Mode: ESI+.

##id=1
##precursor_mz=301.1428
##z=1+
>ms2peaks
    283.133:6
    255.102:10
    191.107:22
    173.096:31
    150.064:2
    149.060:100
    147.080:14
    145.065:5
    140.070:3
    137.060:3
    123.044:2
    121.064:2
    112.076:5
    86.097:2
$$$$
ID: Ion formula C18H21O4+; adduct and structure open. RT 2.6 min.
Annotated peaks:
  145.065: C10H9O+
  147.080: C10H11O+
  149.060: C9H9O2+
  173.096: C12H13O+
  191.107: C12H15O2+
  255.102: C16H15O3+ (C2H6O lost)
  283.133: C18H19O3+ (H2O lost)

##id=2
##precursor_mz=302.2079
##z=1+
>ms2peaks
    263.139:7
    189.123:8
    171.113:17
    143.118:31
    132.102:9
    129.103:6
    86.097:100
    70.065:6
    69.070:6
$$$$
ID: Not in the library, but it fragments like Leucylvaline (CC(C)CC(N)C(=O)NC(C(=O)O)C(C)C) offset by +71.0371 = +C3H5NO. Ion C14H28N3O4+, neutral C14H27N3O4. Treat the relationship as a lead only. RT 2.7 min.
Annotated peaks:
  69.070: C5H9+
  70.065: C4H8N+
  86.097: C5H12N+
  132.102: C6H14NO2+
  143.118: C7H15N2O+
  189.123: C8H17N2O3+

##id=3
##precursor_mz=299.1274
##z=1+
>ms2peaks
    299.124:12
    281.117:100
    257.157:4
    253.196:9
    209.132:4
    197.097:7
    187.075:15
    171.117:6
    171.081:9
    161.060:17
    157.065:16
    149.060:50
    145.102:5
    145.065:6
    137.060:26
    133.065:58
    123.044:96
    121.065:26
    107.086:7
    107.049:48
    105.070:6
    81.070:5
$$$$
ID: Ion formula C18H19O4+; adduct and structure open. RT 2.9 min.
Annotated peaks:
  81.070: C6H9+
  105.070: C8H9+
  107.049: C7H7O+
  107.086: C8H11+
  121.065: C8H9O+
  123.044: C7H7O2+
  133.065: C9H9O+
  137.060: C8H9O2+
  145.065: C10H9O+
  145.102: C11H13+
  149.060: C9H9O2+
  157.065: C11H9O+
  161.060: C10H9O2+
  171.081: C12H11O+
  171.117: C13H15+
  187.075: C12H11O2+
  197.097: C14H13O+
  209.132: C16H17+ (C2H2O4 lost)
  281.117: C18H17O3+ (H2O lost)

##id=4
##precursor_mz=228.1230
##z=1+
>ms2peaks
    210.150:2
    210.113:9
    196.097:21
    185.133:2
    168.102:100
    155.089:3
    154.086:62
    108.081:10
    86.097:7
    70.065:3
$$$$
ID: Ion C11H18NO4+, likely [M+H]+ of C11H17NO4; structure open. RT 3.1 min.
Annotated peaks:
  86.097: C5H12N+
  108.081: C7H10N+
  154.086: C8H12NO2+ (C3H6O2 lost)
  168.102: C9H14NO2+ (C2H4O2 lost)
  196.097: C10H14NO3+ (CH4O lost)
  210.113: C11H16NO3+ (H2O lost)

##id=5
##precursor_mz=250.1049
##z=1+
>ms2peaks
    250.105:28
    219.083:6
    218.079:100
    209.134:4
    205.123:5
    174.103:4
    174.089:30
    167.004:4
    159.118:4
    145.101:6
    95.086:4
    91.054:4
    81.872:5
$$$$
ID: Ion C11H17NNaO4+, likely [M+Na]+ of C11H17NO4; structure open. RT 3.1 min.
Annotated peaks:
  174.089: C9H13NNaO+ (C2H4O3 lost)
  218.079: C10H13NNaO3+ (CH4O lost)
  250.105: precursor

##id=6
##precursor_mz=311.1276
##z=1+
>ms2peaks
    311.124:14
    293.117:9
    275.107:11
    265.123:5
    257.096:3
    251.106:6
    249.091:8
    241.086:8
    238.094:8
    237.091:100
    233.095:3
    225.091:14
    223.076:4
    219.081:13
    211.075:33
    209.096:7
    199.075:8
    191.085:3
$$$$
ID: Ion formula C19H19O4+; adduct and structure open. RT 3.2 min.
Annotated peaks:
  199.075: C13H11O2+
  209.096: C15H13O+
  211.075: C14H11O2+
  219.081: C16H11O+ (C3H8O3 lost)
  225.091: C15H13O2+ (C4H6O2 lost)
  237.091: C16H13O2+ (C3H6O2 lost)
  241.086: C15H13O3+ (C4H6O lost)
  249.091: C17H13O2+ (C2H6O2 lost)
  251.106: C17H15O2+ (C2H4O2 lost)
  265.123: C18H17O2+ (CH2O2 lost)
  275.107: C19H15O2+ (2 H2O lost)
  293.117: C19H17O3+ (H2O lost)

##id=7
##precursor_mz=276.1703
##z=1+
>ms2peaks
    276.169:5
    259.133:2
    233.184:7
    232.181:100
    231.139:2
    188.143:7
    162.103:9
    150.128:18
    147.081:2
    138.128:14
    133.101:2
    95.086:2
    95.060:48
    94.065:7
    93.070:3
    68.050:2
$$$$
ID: Ion formula C15H22N3O2+; adduct and structure open. RT 3.4 min.
Candidates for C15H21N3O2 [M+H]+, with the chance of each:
  CCCCCc1cccn1C(Cc1cnc[nH]1)C(=O)O (in silico), p=0.12
  not listed, p=0.88
Annotated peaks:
  94.065: C6H8N+
  95.060: C5H7N2+
  138.128: C9H16N+
  150.128: C10H16N+
  162.103: C9H12N3+
  188.143: C13H18N+ (C2H4N2O2 lost)
  232.181: C14H22N3+ (CO2 lost)
  276.169: precursor

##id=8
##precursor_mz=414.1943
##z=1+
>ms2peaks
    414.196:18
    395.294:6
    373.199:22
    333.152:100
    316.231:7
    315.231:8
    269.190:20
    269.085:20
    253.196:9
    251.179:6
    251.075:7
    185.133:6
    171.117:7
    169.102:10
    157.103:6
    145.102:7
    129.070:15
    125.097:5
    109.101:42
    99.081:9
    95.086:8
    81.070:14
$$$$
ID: Ion C20H32NO6S+, likely [M+NH4]+ of C20H28O6S; structure open. RT 3.7 min.
Annotated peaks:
  81.070: C6H9+
  95.086: C7H11+
  99.081: C6H11O+
  109.101: C8H13+
  125.097: C8H13O+
  129.070: C10H9+
  145.102: C11H13+
  169.102: C13H13+
  171.117: C13H15+
  185.133: C14H17+
  251.075: C13H15O3S+
  251.179: C19H23+
  253.196: C19H25+
  269.085: C13H17O4S+
  269.190: C19H25O+
  333.152: C19H25O3S+ (CH7NO3 lost)
  414.196: precursor

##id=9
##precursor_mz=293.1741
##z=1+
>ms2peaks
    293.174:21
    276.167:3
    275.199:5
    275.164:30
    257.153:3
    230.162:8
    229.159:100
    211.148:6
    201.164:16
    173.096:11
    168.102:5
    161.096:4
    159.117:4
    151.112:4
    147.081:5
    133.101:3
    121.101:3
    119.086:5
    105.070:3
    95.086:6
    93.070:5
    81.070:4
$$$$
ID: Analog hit: 8-hydroxy-4-(propan-2-ylidene)-10-oxatricyclo[7.2.1.01,5]dodecane-8-carboxylic acid | CC(C)=C1CCC23COC(C2)C(O)(C(=O)O)CCC13 | [M+H]+ | delta +26.0157 | +C2H2. So [M+H]+ of C17H24O4. The scaffold is a hypothesis. RT 3.7 min.
Annotated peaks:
  81.070: C6H9+
  93.070: C7H9+
  95.086: C7H11+
  105.070: C8H9+
  119.086: C9H11+
  121.101: C9H13+
  133.101: C10H13+
  147.081: C10H11O+
  159.117: C12H15+
  161.096: C11H13O+
  173.096: C12H13O+
  201.164: C15H21+ (C2H4O4 lost)
  211.148: C16H19+ (CH6O4 lost)
  229.159: C16H21O+ (CH2O2 + H2O lost)
  257.153: C17H21O2+ (2 H2O lost)
  275.164: C17H23O3+ (H2O lost)
  293.174: precursor

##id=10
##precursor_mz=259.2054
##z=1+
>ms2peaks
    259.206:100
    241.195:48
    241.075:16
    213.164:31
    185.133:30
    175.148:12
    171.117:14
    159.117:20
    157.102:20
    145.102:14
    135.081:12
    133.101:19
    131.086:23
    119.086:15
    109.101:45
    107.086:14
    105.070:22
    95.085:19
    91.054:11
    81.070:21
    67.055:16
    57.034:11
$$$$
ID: Ion formula C18H27O+; adduct and structure open. RT 3.7 min.
Annotated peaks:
  57.034: C3H5O+
  67.055: C5H7+
  81.070: C6H9+
  91.054: C7H7+
  95.085: C7H11+
  105.070: C8H9+
  107.086: C8H11+
  109.101: C8H13+
  119.086: C9H11+
  131.086: C10H11+
  133.101: C10H13+
  135.081: C9H11O+
  145.102: C11H13+
  157.102: C12H13+
  159.117: C12H15+
  171.117: C13H15+ (C5H12O lost)
  175.148: C13H19+ (C5H8O lost)
  185.133: C14H17+ (C4H10O lost)
  213.164: C16H21+ (C2H6O lost)
  241.195: C18H25+ (H2O lost)
  259.206: precursor

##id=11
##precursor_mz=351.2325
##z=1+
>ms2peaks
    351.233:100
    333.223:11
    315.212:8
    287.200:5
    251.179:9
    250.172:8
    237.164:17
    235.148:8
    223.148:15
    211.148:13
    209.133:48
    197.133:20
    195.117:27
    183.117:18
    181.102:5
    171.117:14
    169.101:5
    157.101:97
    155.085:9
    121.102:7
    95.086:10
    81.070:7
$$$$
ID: Ion formula C24H31O2+; adduct and structure open. RT 3.9 min.
Annotated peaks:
  81.070: C6H9+
  95.086: C7H11+
  121.102: C9H13+
  155.085: C12H11+
  157.101: C12H13+
  169.101: C13H13+
  171.117: C13H15+
  181.102: C14H13+
  183.117: C14H15+
  195.117: C15H15+
  197.133: C15H17+
  209.133: C16H17+
  211.148: C16H19+
  223.148: C17H19+
  235.148: C18H19+
  237.164: C18H21+
  251.179: C19H23+
  287.200: C19H27O2+ (C5H4 lost)
  315.212: C24H27+ (2 H2O lost)
  333.223: C24H29O+ (H2O lost)
  351.233: precursor

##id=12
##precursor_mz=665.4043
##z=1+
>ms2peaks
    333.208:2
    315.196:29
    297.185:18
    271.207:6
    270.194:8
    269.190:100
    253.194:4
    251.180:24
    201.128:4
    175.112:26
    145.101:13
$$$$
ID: Ion formula C40H57O8+; adduct and structure open. RT 4.0 min.
Annotated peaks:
  145.101: C11H13+
  175.112: C12H15O+
  251.180: C19H23+
  269.190: C19H25O+
  271.207: C19H27O+
  297.185: C20H25O2+
  315.196: C20H27O3+

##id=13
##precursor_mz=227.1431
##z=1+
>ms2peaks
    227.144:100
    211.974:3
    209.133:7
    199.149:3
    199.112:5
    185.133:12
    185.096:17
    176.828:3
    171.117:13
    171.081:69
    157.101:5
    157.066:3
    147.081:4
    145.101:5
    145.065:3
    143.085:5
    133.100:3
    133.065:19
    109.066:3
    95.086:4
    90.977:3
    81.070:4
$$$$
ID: Ion formula C16H19O+; adduct and structure open. RT 4.2 min.
Annotated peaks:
  81.070: C6H9+
  95.086: C7H11+
  109.066: C7H9O+
  133.065: C9H9O+ (C7H10 lost)
  143.085: C11H11+ (C5H8O lost)
  145.065: C10H9O+ (C6H10 lost)
  145.101: C11H13+ (C5H6O lost)
  147.081: C10H11O+ (C6H8 lost)
  157.066: C11H9O+ (C5H10 lost)
  157.101: C12H13+ (C4H6O lost)
  171.081: C12H11O+ (C4H8 lost)
  171.117: C13H15+ (C3H4O lost)
  185.096: C13H13O+ (C3H6 lost)
  185.133: C14H17+ (C2H2O lost)
  199.112: C14H15O+ (C2H4 lost)
  199.149: C15H19+ (CO lost)
  209.133: C16H17+ (H2O lost)
  227.144: precursor

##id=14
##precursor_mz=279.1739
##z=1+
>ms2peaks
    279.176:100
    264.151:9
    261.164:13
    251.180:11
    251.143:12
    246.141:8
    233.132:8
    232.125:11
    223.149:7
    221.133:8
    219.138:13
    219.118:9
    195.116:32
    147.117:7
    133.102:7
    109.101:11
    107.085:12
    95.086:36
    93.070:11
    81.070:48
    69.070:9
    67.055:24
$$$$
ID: Ion formula probably C20H23O+. RT 4.4 min.
Annotated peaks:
  67.055: C5H7+
  69.070: C5H9+
  81.070: C6H9+
  93.070: C7H9+
  95.086: C7H11+
  107.085: C8H11+
  109.101: C8H13+
  133.102: C10H13+
  147.117: C11H15+
  195.116: C15H15+ (C5H8O lost)
  219.118: C17H15+ (C3H8O lost)
  221.133: C17H17+ (C3H6O lost)
  223.149: C17H19+ (C3H4O lost)
  232.125: C18H16+•
  233.132: C18H17+ (C2H6O lost)
  246.141: C19H18+•
  251.143: C18H19O+ (C2H4 lost)
  251.180: C19H23+ (CO lost)
  261.164: C20H21+ (H2O lost)
  264.151: C19H20O+•
  279.176: precursor

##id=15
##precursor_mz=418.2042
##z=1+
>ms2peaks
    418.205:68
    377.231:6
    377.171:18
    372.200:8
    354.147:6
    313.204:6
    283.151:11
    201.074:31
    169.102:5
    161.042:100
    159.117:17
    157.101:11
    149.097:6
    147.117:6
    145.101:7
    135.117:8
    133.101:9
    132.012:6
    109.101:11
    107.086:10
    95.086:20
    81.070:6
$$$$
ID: Ion formula C23H32NO4S+; adduct and structure open. RT 4.4 min.
Annotated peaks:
  81.070: C6H9+
  95.086: C7H11+
  107.086: C8H11+
  109.101: C8H13+
  132.012: C4H6NO2S+
  133.101: C10H13+
  135.117: C10H15+
  145.101: C11H13+
  147.117: C11H15+
  149.097: C10H13O+
  157.101: C12H13+
  159.117: C12H15+
  161.042: C10H9S+
  169.102: C13H13+
  201.074: C13H13S+
  283.151: C19H23S+
  372.200: C22H30NO2S+ (CH2O2 lost)
  418.205: precursor

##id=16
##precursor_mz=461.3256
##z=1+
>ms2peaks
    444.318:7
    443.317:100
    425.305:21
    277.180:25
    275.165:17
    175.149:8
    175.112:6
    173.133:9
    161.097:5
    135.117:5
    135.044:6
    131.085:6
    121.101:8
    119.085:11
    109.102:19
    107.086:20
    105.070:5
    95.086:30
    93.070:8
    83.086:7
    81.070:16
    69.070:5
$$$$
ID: Ion formula C28H45O5+; adduct and structure open. RT 4.4 min.
Annotated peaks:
  69.070: C5H9+
  81.070: C6H9+
  83.086: C6H11+
  93.070: C7H9+
  95.086: C7H11+
  105.070: C8H9+
  107.086: C8H11+
  109.102: C8H13+
  119.085: C9H11+
  121.101: C9H13+
  131.085: C10H11+
  135.044: C8H7O2+
  135.117: C10H15+
  173.133: C13H17+
  175.112: C12H15O+
  175.149: C13H19+
  275.165: C17H23O3+
  277.180: C17H25O3+
  425.305: C28H41O3+ (2 H2O lost)
  443.317: C28H43O4+ (H2O lost)

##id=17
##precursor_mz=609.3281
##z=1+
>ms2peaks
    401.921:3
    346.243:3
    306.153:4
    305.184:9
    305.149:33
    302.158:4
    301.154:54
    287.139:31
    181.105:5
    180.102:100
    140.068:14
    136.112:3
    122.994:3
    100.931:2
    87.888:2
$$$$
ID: Ion formula C33H45N4O7+; adduct and structure open. RT 4.6 min.
Annotated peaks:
  180.102: C10H14NO2+
  287.139: C16H19N2O3+
  301.154: C17H21N2O3+
  305.149: C16H21N2O4+

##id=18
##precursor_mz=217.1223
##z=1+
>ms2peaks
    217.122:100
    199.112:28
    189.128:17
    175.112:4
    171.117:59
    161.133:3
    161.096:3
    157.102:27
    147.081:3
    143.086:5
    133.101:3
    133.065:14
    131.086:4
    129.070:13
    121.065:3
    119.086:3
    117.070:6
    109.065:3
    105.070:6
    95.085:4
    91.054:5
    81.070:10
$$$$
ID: Ion formula C14H17O2+; adduct and structure open. RT 4.6 min.
Annotated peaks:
  81.070: C6H9+
  91.054: C7H7+
  95.085: C7H11+
  105.070: C8H9+
  109.065: C7H9O+
  117.070: C9H9+
  119.086: C9H11+ (C5H6O2 lost)
  121.065: C8H9O+ (C6H8O lost)
  129.070: C10H9+ (C4H8O2 lost)
  131.086: C10H11+ (C4H6O2 lost)
  133.065: C9H9O+ (C5H8O lost)
  133.101: C10H13+ (C4H4O2 lost)
  143.086: C11H11+ (C3H6O2 lost)
  147.081: C10H11O+ (C4H6O lost)
  157.102: C12H13+ (C2H4O2 lost)
  161.096: C11H13O+ (C3H4O lost)
  161.133: C12H17+ (C2O2 lost)
  171.117: C13H15+ (CH2O2 lost)
  175.112: C12H15O+ (C2H2O lost)
  189.128: C13H17O+ (CO lost)
  199.112: C14H15O+ (H2O lost)
  217.122: precursor

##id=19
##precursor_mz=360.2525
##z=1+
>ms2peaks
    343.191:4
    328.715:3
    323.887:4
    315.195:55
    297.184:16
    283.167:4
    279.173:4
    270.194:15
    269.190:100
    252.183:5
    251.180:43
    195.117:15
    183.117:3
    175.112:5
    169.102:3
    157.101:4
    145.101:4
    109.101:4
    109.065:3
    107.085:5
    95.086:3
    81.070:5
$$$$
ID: Ion formula C22H34NO3+; adduct and structure open. RT 4.6 min.
Annotated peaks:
  81.070: C6H9+
  107.085: C8H11+
  109.101: C8H13+
  175.112: C12H15O+
  195.117: C15H15+
  251.180: C19H23+
  269.190: C19H25O+ (C3H9NO2 lost)
  297.184: C20H25O2+ (C2H9NO lost)
  315.195: C20H27O3+ (C2H7N lost)

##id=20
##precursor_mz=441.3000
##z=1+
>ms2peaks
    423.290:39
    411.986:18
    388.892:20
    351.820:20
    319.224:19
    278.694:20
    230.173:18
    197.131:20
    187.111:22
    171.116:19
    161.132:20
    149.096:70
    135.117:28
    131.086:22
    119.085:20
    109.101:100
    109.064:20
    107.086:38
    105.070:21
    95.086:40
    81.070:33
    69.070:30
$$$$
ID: Ion formula C28H41O4+; adduct and structure open. RT 4.6 min.
Annotated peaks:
  69.070: C5H9+
  81.070: C6H9+
  95.086: C7H11+
  105.070: C8H9+
  107.086: C8H11+
  109.064: C7H9O+
  109.101: C8H13+
  119.085: C9H11+
  131.086: C10H11+
  135.117: C10H15+
  149.096: C10H13O+
  161.132: C12H17+
  187.111: C13H15O+
  423.290: C28H39O3+ (H2O lost)

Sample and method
Species: Rattus norvegicus
Mass spectrometer: Q Exactive
Preparation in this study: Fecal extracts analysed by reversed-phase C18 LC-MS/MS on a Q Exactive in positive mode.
Material: feces
Treatment: prebiotic diet
Setting: chronic disruption of rhythms
Project: ONR Primary - Rat - fecal
Keywords: ONR, Stool, metabolomics, sleep, GNPS
MassIVE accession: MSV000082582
